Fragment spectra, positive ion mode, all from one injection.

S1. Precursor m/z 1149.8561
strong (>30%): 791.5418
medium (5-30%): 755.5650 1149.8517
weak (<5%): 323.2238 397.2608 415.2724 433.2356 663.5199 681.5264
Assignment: Not annotated. Elutes at 3.8 min.

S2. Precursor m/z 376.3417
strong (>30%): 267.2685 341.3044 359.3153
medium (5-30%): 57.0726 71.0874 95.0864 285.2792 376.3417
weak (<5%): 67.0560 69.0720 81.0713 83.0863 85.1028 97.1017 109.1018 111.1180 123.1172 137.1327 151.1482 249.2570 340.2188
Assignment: C21H46NO4+; most likely C21H42O4 as [M+NH4]+. No structure assigned. Elutes at 3.9 min.
Annotated peaks: m/z 95.0864 C7H11+; m/z 267.2685 C18H35O+; m/z 285.2792 C18H37O2+ loss of C3H9NO2; m/z 341.3044 C21H41O3+ loss of H2O + NH3; m/z 359.3153 C21H43O4+ loss of NH3; m/z 376.3417 C21H46NO4+ (precursor)

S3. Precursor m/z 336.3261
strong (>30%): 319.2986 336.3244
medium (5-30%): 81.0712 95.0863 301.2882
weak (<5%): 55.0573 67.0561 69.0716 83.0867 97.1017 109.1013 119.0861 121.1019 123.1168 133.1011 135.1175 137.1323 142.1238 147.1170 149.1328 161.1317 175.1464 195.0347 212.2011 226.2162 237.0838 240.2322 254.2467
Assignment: The ion is C22H42NO+. Elutes at 3.9 min.
Annotated peaks: m/z 83.0867 C6H11+; m/z 95.0863 C7H11+; m/z 97.1017 C7H13+; m/z 109.1013 C8H13+; m/z 121.1019 C9H13+; m/z 123.1168 C9H15+; m/z 133.1011 C10H13+; m/z 135.1175 C10H15+; m/z 137.1323 C10H17+; m/z 149.1328 C11H17+; m/z 301.2882 C22H37+ loss of H2O + NH3; m/z 319.2986 C22H39O+ loss of NH3; m/z 336.3244 C22H42NO+ (precursor)

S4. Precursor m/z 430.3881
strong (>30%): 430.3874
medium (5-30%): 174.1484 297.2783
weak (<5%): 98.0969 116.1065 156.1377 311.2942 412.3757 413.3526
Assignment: C25H52NO4+; most likely C25H51NO4 as [M+H]+. No structure assigned. Elutes at 4.3 min.
Chance of each structure for C25H51NO4 [M+H]+: CCCCCCCCCCCCCCCC(=O)OC(C)CN(CC(C)O)CC(C)O (in silico) 0.17; none of these 0.83
Annotated peaks: m/z 98.0969 C6H12N+; m/z 156.1377 C9H18NO+; m/z 174.1484 C9H20NO2+; m/z 297.2783 C19H37O2+; m/z 311.2942 C20H39O2+; m/z 430.3874 C25H52NO4+ (precursor)

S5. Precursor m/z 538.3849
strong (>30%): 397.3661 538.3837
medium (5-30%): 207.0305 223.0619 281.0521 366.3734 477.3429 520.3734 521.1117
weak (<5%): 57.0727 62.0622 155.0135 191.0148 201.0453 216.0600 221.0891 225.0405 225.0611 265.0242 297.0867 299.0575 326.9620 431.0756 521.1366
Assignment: [M+H]+ of LPE 22:0, C27H56NO7P (rule-based lipid annotation). Branching and the place of the chain on the backbone are not determined. Elutes at 4.5 min.
Annotated peaks: m/z 366.3734 C24H48NO+; m/z 397.3661 C25H49O3+; m/z 520.3734 C27H55NO6P+ loss of H2O; m/z 538.3837 C27H57NO7P+ (precursor)

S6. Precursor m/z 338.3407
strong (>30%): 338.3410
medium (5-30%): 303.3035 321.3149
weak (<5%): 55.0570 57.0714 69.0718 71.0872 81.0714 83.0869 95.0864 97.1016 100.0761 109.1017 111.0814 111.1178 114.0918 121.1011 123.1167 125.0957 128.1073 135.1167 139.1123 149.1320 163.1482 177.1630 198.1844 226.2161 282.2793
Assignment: The ion is C22H44NO+. Class: Fatty Acyls. Elutes at 4.5 min.
Annotated peaks: m/z 95.0864 C7H11+; m/z 97.1016 C7H13+; m/z 100.0761 C5H10NO+; m/z 109.1017 C8H13+; m/z 111.0814 C7H11O+; m/z 111.1178 C8H15+; m/z 114.0918 C6H12NO+; m/z 121.1011 C9H13+; m/z 123.1167 C9H15+; m/z 125.0957 C8H13O+; m/z 128.1073 C7H14NO+; m/z 135.1167 C10H15+; m/z 139.1123 C9H15O+; m/z 149.1320 C11H17+; m/z 163.1482 C12H19+; m/z 177.1630 C13H21+; m/z 198.1844 C12H24NO+; m/z 226.2161 C14H28NO+; m/z 282.2793 C18H36NO+ loss of C4H8; m/z 303.3035 C22H39+ loss of H2O + NH3; m/z 321.3149 C22H41O+ loss of NH3; m/z 338.3410 C22H44NO+ (precursor)

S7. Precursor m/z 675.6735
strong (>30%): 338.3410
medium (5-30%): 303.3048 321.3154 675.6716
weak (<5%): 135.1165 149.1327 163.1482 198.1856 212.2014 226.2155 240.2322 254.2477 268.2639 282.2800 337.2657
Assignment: The ion is C44H87N2O2+. Elutes at 4.6 min.
Annotated peaks: m/z 303.3048 C22H39+; m/z 321.3154 C22H41O+; m/z 338.3410 C22H44NO+; m/z 675.6716 C44H87N2O2+ (precursor)

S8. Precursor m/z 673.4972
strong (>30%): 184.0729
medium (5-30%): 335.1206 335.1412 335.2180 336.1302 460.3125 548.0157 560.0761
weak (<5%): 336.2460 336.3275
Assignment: No confident match or formula. Elutes at 4.6 min.

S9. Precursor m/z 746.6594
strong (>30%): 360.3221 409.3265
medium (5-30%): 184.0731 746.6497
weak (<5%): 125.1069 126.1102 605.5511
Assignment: No annotation. Elutes at 4.8 min.

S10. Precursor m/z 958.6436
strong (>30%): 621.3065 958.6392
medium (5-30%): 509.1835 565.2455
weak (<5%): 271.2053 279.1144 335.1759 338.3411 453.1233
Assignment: Unknown. Elutes at 4.8 min.

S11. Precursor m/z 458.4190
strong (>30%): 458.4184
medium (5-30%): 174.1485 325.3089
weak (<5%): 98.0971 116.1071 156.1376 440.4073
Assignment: C27H56NO4+; most likely C27H55NO4 as [M+H]+. No structure assigned. Elutes at 5.1 min.
Chance of each structure for C27H55NO4 [M+H]+: CCCCCCCCCCCCCCCCCC(=O)OC(C)CN(CC(C)O)CC(C)O (in silico) 0.10; none of these 0.90
Annotated peaks: m/z 98.0971 C6H12N+; m/z 156.1376 C9H18NO+; m/z 174.1485 C9H20NO2+; m/z 325.3089 C21H41O2+; m/z 440.4073 C27H54NO3+ loss of H2O; m/z 458.4184 C27H56NO4+ (precursor)

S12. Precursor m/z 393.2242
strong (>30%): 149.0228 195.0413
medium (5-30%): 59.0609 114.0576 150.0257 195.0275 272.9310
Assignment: Not annotated. Elutes at 5.1 min.

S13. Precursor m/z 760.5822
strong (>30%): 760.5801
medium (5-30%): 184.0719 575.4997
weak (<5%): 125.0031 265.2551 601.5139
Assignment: [M+H]+ of PC 34:1, C42H82NO8P (rule-based lipid annotation). Elutes at 5.2 min.
Annotated peaks: m/z 184.0719 C9H12O4+•; m/z 760.5801 C42H83NO8P+ (precursor)

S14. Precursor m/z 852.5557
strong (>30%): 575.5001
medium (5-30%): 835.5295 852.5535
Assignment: C43H83NO13P+; most likely C43H79O13P as [M+NH4]+. No structure assigned. Elutes at 5.3 min.
Annotated peaks: m/z 575.5001 C37H67O4+; m/z 835.5295 C43H80O13P+ loss of NH3; m/z 852.5535 C43H83NO13P+ (precursor)

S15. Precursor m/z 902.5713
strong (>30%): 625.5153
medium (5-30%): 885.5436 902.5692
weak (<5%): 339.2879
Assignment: C47H85NO13P+; most likely C47H81O13P as [M+NH4]+. No structure assigned. Class: Glycerophospholipids. Elutes at 5.3 min.
Annotated peaks: m/z 339.2879 C21H39O3+; m/z 885.5436 C47H82O13P+ loss of NH3; m/z 902.5692 C47H85NO13P+ (precursor)

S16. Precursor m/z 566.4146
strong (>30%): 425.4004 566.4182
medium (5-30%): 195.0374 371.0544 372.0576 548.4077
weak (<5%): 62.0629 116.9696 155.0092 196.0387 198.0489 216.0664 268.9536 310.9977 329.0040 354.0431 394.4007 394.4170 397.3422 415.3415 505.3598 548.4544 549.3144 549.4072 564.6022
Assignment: LPE 24:0, C29H60NO7P, [M+H]+; lysophosphatidylethanolamine by its class-specific fragments. Elutes at 5.4 min.
Annotated peaks: m/z 425.4004 C27H53O3+; m/z 548.4077 C29H59NO6P+ loss of H2O; m/z 566.4182 C29H61NO7P+ (precursor)

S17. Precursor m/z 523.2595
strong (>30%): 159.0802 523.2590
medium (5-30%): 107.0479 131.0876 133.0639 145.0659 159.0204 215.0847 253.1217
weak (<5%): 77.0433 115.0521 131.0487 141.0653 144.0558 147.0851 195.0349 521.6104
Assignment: Unknown. Elutes at 5.4 min.

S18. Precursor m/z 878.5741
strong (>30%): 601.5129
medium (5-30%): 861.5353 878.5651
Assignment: C45H85NO13P+; most likely C45H81O13P as [M+NH4]+. No structure assigned. Elutes at 5.4 min.

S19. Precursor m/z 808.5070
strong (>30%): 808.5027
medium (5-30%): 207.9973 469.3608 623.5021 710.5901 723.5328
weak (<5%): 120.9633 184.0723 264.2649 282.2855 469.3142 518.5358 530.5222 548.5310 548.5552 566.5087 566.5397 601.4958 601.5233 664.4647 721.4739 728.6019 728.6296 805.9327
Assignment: Lipid: PS 38:6 (C44H74NO10P, [M+H]+). Elutes at 5.5 min.
Annotated peaks: m/z 469.3142 C26H45O7+

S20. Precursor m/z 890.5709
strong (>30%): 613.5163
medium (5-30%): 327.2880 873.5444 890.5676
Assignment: C46H85NO13P+; most likely C46H81O13P as [M+NH4]+. No structure assigned. Elutes at 5.5 min.
Annotated peaks: m/z 327.2880 C20H39O3+; m/z 613.5163 C40H69O4+; m/z 873.5444 C46H82O13P+ loss of NH3; m/z 890.5676 C46H85NO13P+ (precursor)

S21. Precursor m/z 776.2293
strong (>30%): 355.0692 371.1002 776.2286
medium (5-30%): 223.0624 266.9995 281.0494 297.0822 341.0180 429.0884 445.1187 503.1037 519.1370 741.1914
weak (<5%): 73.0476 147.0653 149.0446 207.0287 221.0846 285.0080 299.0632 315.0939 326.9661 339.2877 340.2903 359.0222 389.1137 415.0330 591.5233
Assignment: No annotation. Elutes at 5.6 min.

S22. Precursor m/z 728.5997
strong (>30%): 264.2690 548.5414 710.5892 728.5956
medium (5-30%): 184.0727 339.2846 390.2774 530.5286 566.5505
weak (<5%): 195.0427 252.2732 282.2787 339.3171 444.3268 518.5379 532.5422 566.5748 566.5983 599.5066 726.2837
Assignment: HexCer 18:1;O2/18:0, C42H81NO8, [M+H]+; hexosylceramide by its class-specific fragments. Double-bond positions are not determined. Elutes at 5.6 min.
Annotated peaks: m/z 264.2690 C18H34N+; m/z 390.2774 C27H36NO+; m/z 530.5286 C36H68NO+; m/z 548.5414 C36H70NO2+; m/z 566.5505 C36H72NO3+; m/z 599.5066 C39H67O4+; m/z 710.5892 C42H80NO7+ loss of H2O; m/z 728.5956 C42H82NO8+ (precursor)

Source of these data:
Organism or sample type: Mus musculus
Study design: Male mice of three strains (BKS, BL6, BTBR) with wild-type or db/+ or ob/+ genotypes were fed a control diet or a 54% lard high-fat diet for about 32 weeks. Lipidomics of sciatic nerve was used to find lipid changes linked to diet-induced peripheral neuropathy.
Time: 36 weeks of age
Strain: BTBR
Material: sciatic nerve
Treatment: high-fat diet (54% kcal lard)
Genotype: ob/+ heterozygote
Method: QTOF positive mode
Study: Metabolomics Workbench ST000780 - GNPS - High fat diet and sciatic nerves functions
